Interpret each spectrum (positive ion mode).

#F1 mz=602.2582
strong (>30%): 153.0547 [C8H9O3+] 325.1068 [C19H17O5+] 357.1334 [C20H21O6+]
medium (5-30%): 339.1233 [C20H19O5+] 247.0964 [C14H15O4+] 111.0440 [C6H7O2+] 307.0958 [C19H15O4+] 326.1106 167.0703 [C9H11O3+] 340.1288 137.0596 125.0597 [C7H9O2+] 358.1369 154.0580 121.0284 [C7H5O2+] 209.0803 [C11H13O4+] 297.1118 [C18H17O4+] 181.0496 [C9H9O4+] 253.0857 [C16H13O3+] 179.0703 [C10H11O3+] 121.0649 [C8H9O+] 151.0389 [C8H7O3+]
Interpretation: C31H40NO11+; most likely C31H36O11 as [M+NH4]+. No structure assigned. Confidence 0.99. It comes off at 3.2 min.
Structure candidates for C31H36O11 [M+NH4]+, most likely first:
- 19% buddlenol B, COc1cc(C(O)C(CO)Oc2c(OC)cc(C3Oc4c(OC)cc(C=CCO)cc4C3CO)cc2OC)ccc1O
- 4% COC1=CC2(C=C(OC)C1=O)C(CO)C(c1ccc(O)c(OC)c1)OC2C(CO)Oc1ccc(C=CCO)cc1OC
- 4% Hedyotol C, COc1cc(C(O)C(CO)Oc2c(OC)cc(C3OCC4C(c5ccc(O)c(OC)c5)OCC34)cc2OC)ccc1O
- 73% none of these

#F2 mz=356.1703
strong (>30%): 153.0910 [C9H13O2+] 293.1378 [C16H21O5+]
medium (5-30%): 339.1448 [C17H23O7+] 294.1410 135.0804 [C9H11O+] 154.0943 107.0856 [C8H11+] 275.1276 [C16H19O4+] 137.0597 247.1326 [C15H19O3+]
weak (<5%): 321.1330 [C17H21O6+] 340.1473 161.0597 109.1013 177.0547 167.0703 125.0961 257.1173 123.0803 229.1223 203.0701 175.0752
Interpretation: C17H26NO7+; most likely C17H22O7 as [M+NH4]+. No structure assigned. Confidence 0.97. It comes off at 3.1 min.

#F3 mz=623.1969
strong (>30%): 257.0807 [C15H13O4+] 85.0285 [C4H5O2+] 71.0495 [C4H7O+]
medium (5-30%): 129.0546 [C6H9O3+] 258.0839 153.0183 [C7H5O4+] 57.0340 [C3H5O+] 171.0289 [C7H7O5+] 69.0338 [C4H5O+] 131.0492 [C9H7O+] 195.0290 [C9H7O5+]
weak (<5%): 127.0391 [C6H7O3+] 299.0906 [C17H15O5+] 97.0284 [C5H5O2+] 367.1176 111.0441 447.3474 323.0918 426.1277 86.0317 147.0651 205.0474
Interpretation: C29H35O15+; most likely C29H34O15 as [M+H]+. No structure assigned. Confidence 0.99. It comes off at 3.2 min.
Structure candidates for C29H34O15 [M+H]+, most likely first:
- 19% CC1OC(OC2C(Oc3cc(O)c4c(c3)OC(c3ccccc3)CC4=O)OC(COC(=O)CO)C(O)C2O)C(O)C(O)C1O (in silico)
- 81% none of these

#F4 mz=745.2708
strong (>30%): 355.1177 [C20H19O6+] 323.0911 [C19H15O5+] 153.0547 [C8H9O3+]
medium (5-30%): 324.0949 356.1215 295.0961 [C18H15O4+] 245.0808 [C14H13O4+] 137.0597 167.0704 [C9H11O3+] 165.0546 [C9H9O3+] 111.0442 [C6H7O2+] 367.1174 [C21H19O6+] 337.1059 [C20H17O5+] 385.1280 [C21H21O7+] 151.0390 [C8H7O3+] 105.0335 [C7H5O+] 121.0285 [C7H5O2+] 125.0595 [C7H9O2+] 131.0495 [C9H7O+] 267.1051 191.0698 [C11H11O3+] 154.0580
Interpretation: The ion is C37H45O16+. Confidence 0.97. It comes off at 3.1 min.

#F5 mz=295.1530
strong (>30%): 231.1380 [C15H19O2+] 295.1517 [C16H23O5+ precursor] 203.1432 [C14H19O+]
medium (5-30%): 249.1479 [C15H21O3+] 213.1275 [C15H17O+] 232.1415 185.1324 [C14H17+] 175.1117 [C12H15O+] 189.1272 [C13H17O+] 173.0962 [C12H13O+] 195.1168 [C15H15+] 259.1331 [C16H19O3+] 95.0856 [C7H11+] 171.1167 [C13H15+] 175.0756 [C11H11O2+] 159.1168 [C12H15+] 145.1012 [C11H13+] 277.1426 [C16H21O4+] 143.0856 [C11H11+]
weak (<5%): 167.1431 [C11H19O+] 81.0701 [C6H9+] 93.0699 [C7H9+]
Interpretation: Best ion formula, uncertain: C16H23O5+. Another ion of the same compound would help confirm this. Confidence 0.86. It comes off at 3.0 min.

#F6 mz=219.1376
strong (>30%): 159.1169 [C12H15+] 219.1374 [C14H19O2+ precursor] 201.1275 [C14H17O+] 173.1327 [C13H17+] 189.0910 [C12H13O2+] 183.1169 [C14H15+] 131.0853 [C10H11+]
medium (5-30%): 159.0808 [C11H11O+] 105.0698 [C8H9+] 157.1013 [C12H13+] 135.0801 [C9H11O+] 145.1010 [C11H13+] 81.0701 [C6H9+] 175.0748 [C11H11O2+] 201.0910 93.0701 [C7H9+] 107.0855 [C8H11+] 56.9653 117.0703 [C9H9+] 155.0853 [C12H11+] 160.1204 91.0543 [C7H7+]
Interpretation: The ion is C14H19O2+. Confidence 1.00. It comes off at 3.1 min.

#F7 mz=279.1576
strong (>30%): 233.1536 [C15H21O2+] 279.1574 [C16H23O4+ precursor] 215.1432 [C15H19O+]
medium (5-30%): 234.1569 173.1327 [C13H17+] 123.1168 [C9H15+] 261.1479 [C16H21O3+] 187.1481 [C14H19+] 157.1011 [C12H13+] 107.0854 [C8H11+] 133.1010 [C10H13+] 81.0700 [C6H9+] 95.0856 [C7H11+] 83.0492 [C5H7O+] 216.1470 197.1327 [C15H17+] 109.1012 [C8H13+] 103.0212 109.0646 [C7H9O+] 93.0699 [C7H9+] 147.1169 [C11H15+] 105.0699 [C8H9+]
Interpretation: C16H23O4+; most likely C16H22O4 as [M+H]+. No structure assigned. Confidence 0.97. It comes off at 3.1 min.

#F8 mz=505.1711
strong (>30%): 177.0546 [C10H9O3+]
medium (5-30%): 251.0912 [C13H15O5+] 145.0283 [C9H5O2+] 219.0652 [C12H11O4+] 178.0581 181.0495 [C9H9O4+] 137.0596
weak (<5%): 252.0949 140.0682 162.0311 220.0688 146.0314 117.0333 175.0388 203.0698 165.0545 121.0644 57.0340 149.0596 151.0752 161.0597 163.0752
Interpretation: The ion is C25H29O11+. Confidence 0.98. It comes off at 3.0 min.

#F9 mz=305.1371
strong (>30%): 305.1378 [C17H21O5+ precursor] 177.0546 [C10H9O3+]
medium (5-30%): 203.0702 [C12H11O3+] 189.0546 [C11H9O3+] 259.1327 [C16H19O3+] 178.0580 121.0647 [C8H9O+] 107.0856 [C8H11+] 217.1224 [C14H17O2+]
weak (<5%): 137.0232 [C7H5O3+] 241.1588 81.0700 [C6H9+] 95.0855 [C7H11+] 271.1540 163.0754 [C10H11O2+] 133.1012 [C10H13+] 259.1688 109.1012 287.1635 121.1011 137.0597 93.0699
Interpretation: C17H21O5+; most likely C17H20O5 as [M+H]+. No structure assigned. Likely class: Prenol lipids. Confidence 0.96. It comes off at 3.2 min.
Structure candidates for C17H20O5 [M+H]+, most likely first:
- 9% CC1(C(=O)O)CCCC2(C)c3cc(O)c(O)cc3C(=O)CC12 (in silico)
- 6% CC1(C(=O)O)CCCC2(C)c3ccc(O)c(O)c3C(=O)CC12 (in silico)
- 85% none of these

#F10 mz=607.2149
strong (>30%): 607.2151 [C31H36NaO11+ precursor] 410.1335 [C21H23NaO7+•]
medium (5-30%): 411.1383 392.1227 [C21H21NaO6+•] 395.1098 [C20H20NaO7+] 380.1230 [C20H21NaO6+•]
weak (<5%): 137.0599 361.1050 381.1305 [C20H22NaO6+] 377.1015 232.0712 363.1198 [C20H20NaO5+] 119.0854 [C9H11+] 81.0701 [C6H9+] 109.1011 [C8H13+] 107.0854 [C8H11+] 181.0492 [C9H9O4+] 167.0706 [C9H11O3+] 297.1656 [C14H26NaO5+] 175.0370 [C8H8NaO3+] 177.0529 [C8H10NaO3+] 135.1169 [C10H15+]
Interpretation: C31H36NaO11+; most likely C31H36O11 as [M+Na]+. No structure assigned. Likely class: 2-arylbenzofuran flavonoids. Confidence 0.92. It comes off at 3.2 min.
Structure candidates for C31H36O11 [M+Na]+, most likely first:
- 47% buddlenol B, COc1cc(C(O)C(CO)Oc2c(OC)cc(C3Oc4c(OC)cc(C=CCO)cc4C3CO)cc2OC)ccc1O
- 53% none of these

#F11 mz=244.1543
strong (>30%): 227.1279 [C12H19O4+] 163.1118 [C11H15O+]
medium (5-30%): 135.1168 [C10H15+] 228.1312 181.1223 [C11H17O2+] 145.1012 [C11H13+] 95.0855 [C7H11+] 107.0856 [C8H11+]
weak (<5%): 164.1152 121.1012 [C9H13+] 93.0699 [C7H9+] 209.1168 [C12H17O3+] 81.0701 119.0855 83.0857 79.0544 67.0546 136.1202 105.0336 107.0491 121.0649 125.0962
Interpretation: The ion is C12H22NO4+. Confidence 1.00. It comes off at 3.3 min.

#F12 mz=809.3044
strong (>30%): 167.0703 [C9H11O3+] 181.0495 [C9H9O4+]
medium (5-30%): 173.0597 [C11H9O2+] 137.0597 613.2286 [C32H37O12+] 387.1450 [C21H23O7+] 385.1288 [C21H21O7+] 168.0740 235.0961 [C13H15O4+] 205.0861 [C12H13O3+] 233.0807 [C13H13O4+] 417.1540 [C22H25O8+] 357.1342 [C20H21O6+]
weak (<5%): 145.0646 [C10H9O+] 614.2352 153.0551 147.0443 151.0391 179.0704 182.0534 165.0548 119.0492
Interpretation: C42H49O16+; most likely C42H48O16 as [M+H]+. No structure assigned. Confidence 0.93. It comes off at 3.3 min.

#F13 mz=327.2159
strong (>30%): 291.1946 81.0701 [C6H9+] 125.0960 [C8H13O+] 95.0856 [C7H11+] 137.0598 99.0804 107.0855 [C8H11+] 273.1845 93.0699 [C7H9+] 123.0804 [C8H11O+] 119.0854 [C9H11+] 67.0546 [C5H7+] 97.0648 [C6H9O+] 79.0545 [C6H7+] 69.0703 [C5H9+] 109.1011 [C8H13+] 137.0963 [C9H13O+] 309.2047 [C18H29O4+]
medium (5-30%): 109.0649 [C7H9O+] 149.0963 [C10H13O+] 57.0341 [C3H5O+] 97.1012 [C7H13+]
Interpretation: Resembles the [M+H-H2O]+ spectrum of FA 18:3;O2 (m/z 293.2111); the precursor differs by +H2O2. Ion formula C18H31O5+. Suggests two hydroxyls across a double bond. The formula is firmer than the structure. It comes off at 3.0 min.

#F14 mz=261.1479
strong (>30%): 215.1432 [C15H19O+] 261.1485 [C16H21O3+ precursor]
medium (5-30%): 173.1326 [C13H17+] 197.1324 [C15H17+] 216.1467 159.0806 [C11H11O+] 200.1196 [C14H16O+•] 123.0804 [C8H11O+] 157.1013 [C12H13+] 243.1382 [C16H19O2+] 145.1012 [C11H13+] 119.0856 [C9H11+] 171.1168 [C13H15+]
weak (<5%): 187.1481 [C14H19+] 155.0856 [C12H11+] 131.0854 [C10H11+] 105.0700 [C8H9+] 81.0702 95.0856 173.0972 159.1166 174.1360
Interpretation: The ion is C16H21O3+. Confidence 1.00. It comes off at 3.1 min.

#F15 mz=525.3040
strong (>30%): 525.3035 [C26H46NaO9+ precursor] 347.2556 [C20H36NaO3+]
medium (5-30%): 345.2399 [C20H34NaO3+] 348.2602 121.0649 [C8H9O+] 105.0336 [C7H5O+] 137.0595 203.0524 [C6H12NaO6+] 267.0850 201.0366 [C6H10NaO6+] 181.0493 [C9H9O4+]
weak (<5%): 167.0703 [C9H11O3+] 346.2441 121.0284 [C7H5O2+] 151.0389 [C8H7O3+] 161.0600 [C10H9O2+] 140.0684 165.0547 [C9H9O3+] 147.0439 [C9H7O2+] 151.0755 [C9H11O2+] 179.0695 [C10H11O3+] 203.0698
Interpretation: C26H46NaO9+; most likely C26H46O9 as [M+Na]+. No structure assigned. Confidence 0.95. It comes off at 3.1 min.

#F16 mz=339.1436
strong (>30%): 153.0910 [C9H13O2+] 293.1377 [C16H21O5+]
medium (5-30%): 215.1068 [C14H15O2+] 107.0855 [C8H11+] 135.0803 [C9H11O+] 323.1487 275.1275 [C16H19O4+] 177.0547 [C10H9O3+] 247.1331 [C15H19O3+] 154.0945 229.1222 [C15H17O2+] 125.0961 [C8H13O+] 294.1413 321.1330 [C17H21O6+] 277.1434 [C16H21O4+] 109.1011 [C8H13+] 225.0912 [C15H13O2+] 116.0706
weak (<5%): 187.1116 [C13H15O+] 219.0649 [C12H11O4+] 321.1695 231.1374 [C15H19O2+]
Interpretation: The ion is C17H23O7+. Confidence 0.93. It comes off at 3.1 min.

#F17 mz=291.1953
strong (>30%): 121.0648 [C8H9O+] 291.1951 [C18H27O3+ precursor] 273.1848 [C18H25O2+] 81.0701 [C6H9+] 227.1436 93.0699 [C7H9+]
medium (5-30%): 131.0856 [C10H11+] 107.0856 [C8H11+] 119.0855 [C9H11+] 165.0547 135.0805 [C9H11O+] 67.0546 [C5H7+] 109.0648 [C7H9O+] 95.0856 [C7H11+] 105.0698 [C8H9+] 145.1010 [C11H13+] 79.0545 [C6H7+] 133.1012 [C10H13+] 149.0961 [C10H13O+] 91.0542 [C7H7+] 245.1531 273.1487
Interpretation: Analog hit: FA 18:4;O | [M+H-H2O]+ | delta +15.9949 | +O. Ion formula C18H27O3+. Treat the relationship as a lead only. Co-elutes with F13, which gives this ion as a fragment: possibly formed in the source. It comes off at 3.0 min.

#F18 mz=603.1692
strong (>30%): 153.0547 [C8H9O3+] 441.1155 [C21H22NaO9+] 325.1069 [C19H17O5+] 603.1682 [C27H32NaO14+ precursor] 357.1334 [C20H21O6+]
medium (5-30%): 442.1186 409.0893 [C20H18NaO8+] 359.1486 [C20H23O6+] 339.1227 [C20H19O5+] 326.1106 147.0440 [C9H7O2+] 111.0441 [C6H7O2+] 247.0964 [C14H15O4+] 167.0705 [C9H11O3+] 307.0962 [C19H15O4+] 154.0582 358.1372 125.0596 [C7H9O2+] 249.1102 [C12H18NaO4+] 263.0525 [C11H12NaO6+] 209.0808 [C11H13O4+] 327.1219
Interpretation: C27H32NaO14+; most likely C27H32O14 as [M+Na]+. No structure assigned. Confidence 0.96. It comes off at 3.3 min.

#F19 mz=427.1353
strong (>30%): 427.1375 [C21H24NaO8+ precursor]
medium (5-30%): 230.0549 [C11H11NaO4+•] 121.0648 [C8H9O+] 232.0701 [C11H13NaO4+•] 140.0681 349.1658 137.0599
weak (<5%): 167.0706 [C9H11O3+] 231.0617 [C11H12NaO4+] 387.1772 107.0856 [C8H11+] 181.0497 [C9H9O4+] 191.1065 [C12H15O2+] 384.1569 189.0526 [C9H10NaO3+] 393.1553 217.0478 [C10H10NaO4+] 125.0598 [C7H9O2+] 347.1476 107.0490 [C7H7O+] 207.1015 [C12H15O3+] 135.0802 [C9H11O+]
Interpretation: C21H24NaO8+; most likely C21H24O8 as [M+Na]+. No structure assigned. Confidence 0.93. It comes off at 3.0 min.

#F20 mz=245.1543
strong (>30%): 245.1547 [C16H21O2+ precursor] 175.1118 [C12H15O+] 187.1118 [C13H15O+] 123.0441 [C7H7O2+] 159.1170 [C12H15+] 107.0856 [C8H11+] 199.1482 [C15H19+] 147.1165 [C11H15+]
medium (5-30%): 227.1446 185.1324 [C14H17+] 125.0958 [C8H13O+] 143.0857 [C11H11+] 81.0701 [C6H9+] 217.1590 [C15H21O+] 97.1014 [C7H13+] 95.0856 [C7H11+] 157.1015 [C12H13+] 145.1011 [C11H13+] 109.1012 [C8H13+] 97.0647 [C6H9O+] 67.0546 [C5H7+] 105.0699 [C8H9+]
Interpretation: The ion is C16H21O2+. Confidence 1.00. It comes off at 3.3 min.

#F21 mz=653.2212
strong (>30%): 205.0471 [C9H10NaO4+] 653.2194 [C32H38NaO13+ precursor]
medium (5-30%): 165.0546 [C9H9O3+] 230.0550 [C11H11NaO4+•] 456.1393 137.0599 177.0542 [C10H9O3+] 429.1511 [C21H26NaO8+] 206.0509 232.0701 415.1377 218.0555 346.2598 231.0622 [C11H12NaO4+] 457.1443 [C22H26NaO9+] 635.2122 [C32H36NaO12+] 60.0448 203.0701 [C12H11O3+] 297.1669 [C14H26NaO5+] 329.1346 [C17H22NaO5+] 121.0648 [C8H9O+]
weak (<5%): 167.0707 [C9H11O3+]
Interpretation: C32H38NaO13+; most likely C32H38O13 as [M+Na]+. No structure assigned. Likely class: Furanoid lignans. Confidence 0.93. It comes off at 3.2 min.

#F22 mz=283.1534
strong (>30%): 219.1381 [C14H19O2+] 227.1278 [C12H19O4+] 163.1118 [C11H15O+] 111.0440 [C6H7O2+] 237.1483 [C14H21O3+]
medium (5-30%): 135.1167 [C10H15+] 121.1011 [C9H13+] 201.1273 [C14H17O+] 220.1414 145.1012 [C11H13+] 265.1423 [C15H21O4+] 283.1516 [C15H23O5+ precursor] 95.0855 [C7H11+] 159.1169 [C12H15+] 93.0699 [C7H9+] 107.0854 [C8H11+] 183.1168 [C14H15+] 181.1223 [C11H17O2+] 228.1310 157.1012 [C12H13+] 119.0855 [C9H11+] 81.0700 [C6H9+]
Interpretation: The ion is C15H23O5+. Confidence 1.00. It comes off at 3.1 min.

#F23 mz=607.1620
strong (>30%): 445.1104 [C20H22NaO10+] 607.1630 [C26H32NaO15+ precursor]
medium (5-30%): 446.1138 413.0842 [C19H18NaO9+] 173.0210 [C8H6NaO3+] 151.0389 [C8H7O3+] 207.0652 [C11H11O4+]
weak (<5%): 333.0629 414.0875 297.1679 137.0599 175.0393 181.0497 277.0680 167.0703 429.1148 325.1042 232.0717 263.0522 245.0417 152.0421 165.0550
Interpretation: C26H32NaO15+; most likely C26H32O15 as [M+Na]+. No structure assigned. Confidence 0.99. It comes off at 3.1 min.
Structure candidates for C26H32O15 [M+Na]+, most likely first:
- 6% COC(=O)C1=COC(OC2OC(CO)C(O)C(O)C2O)C2C(CO)C(O)C(OC(=O)C=Cc3ccc(O)c(O)c3)C12
- 5% COC(=O)C1=COC(OC2OC(OC)C(O)C(O)C2O)C2C(CO)C(O)C(OC(=O)C=Cc3ccc(O)c(O)c3)C12
- 89% none of these

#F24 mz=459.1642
strong (>30%): 367.1177 [C21H19O6+] 368.1229 355.1179 [C20H19O6+] 167.0703 [C9H11O3+] 335.0916
medium (5-30%): 350.1140 [C21H18O5+•] 349.1078 [C21H17O5+] 307.0956 [C19H15O4+] 336.0966 352.1304 [C21H20O5+•] 151.0757 [C9H11O2+] 337.1075 [C20H17O5+] 323.0917 [C19H15O5+] 203.0702 [C12H11O3+] 356.1232 153.0547 [C8H9O3+] 319.0954 423.1461 [C24H23O7+] 322.1179 161.0596 [C10H9O2+] 137.0594 338.1128
Interpretation: The ion is C24H27O9+. Confidence 0.92. It comes off at 3.3 min.

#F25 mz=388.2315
strong (>30%): 167.1067 [C10H15O2+] 307.1896 [C18H27O4+] 335.1849 [C19H27O5+]
medium (5-30%): 107.0855 [C8H11+] 289.1792 [C18H25O3+] 153.0546 [C8H9O3+] 308.1931 168.1100 167.0703 [C9H11O3+] 353.1959 [C19H29O6+] 336.1880 141.0909 [C8H13O2+] 291.1949 [C18H27O3+] 261.1845 [C17H25O2+] 137.0596 162.0676 149.0961 [C10H13O+] 325.1067 111.0441 [C6H7O2+]
weak (<5%): 131.0493 [C9H7O+] 337.0705 181.0495 [C9H9O4+]
Interpretation: C19H34NO7+; most likely C19H30O7 as [M+NH4]+. No structure assigned. Confidence 0.98. It comes off at 3.2 min.

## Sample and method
Sample origin: Mus musculus
MS platform: Q Exactive
Study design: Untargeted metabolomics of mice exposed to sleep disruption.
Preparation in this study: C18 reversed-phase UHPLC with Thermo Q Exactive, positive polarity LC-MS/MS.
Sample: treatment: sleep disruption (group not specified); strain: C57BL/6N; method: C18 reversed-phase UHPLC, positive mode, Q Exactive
Dataset: ONR MouseStudy
Keywords: Sleep disruption
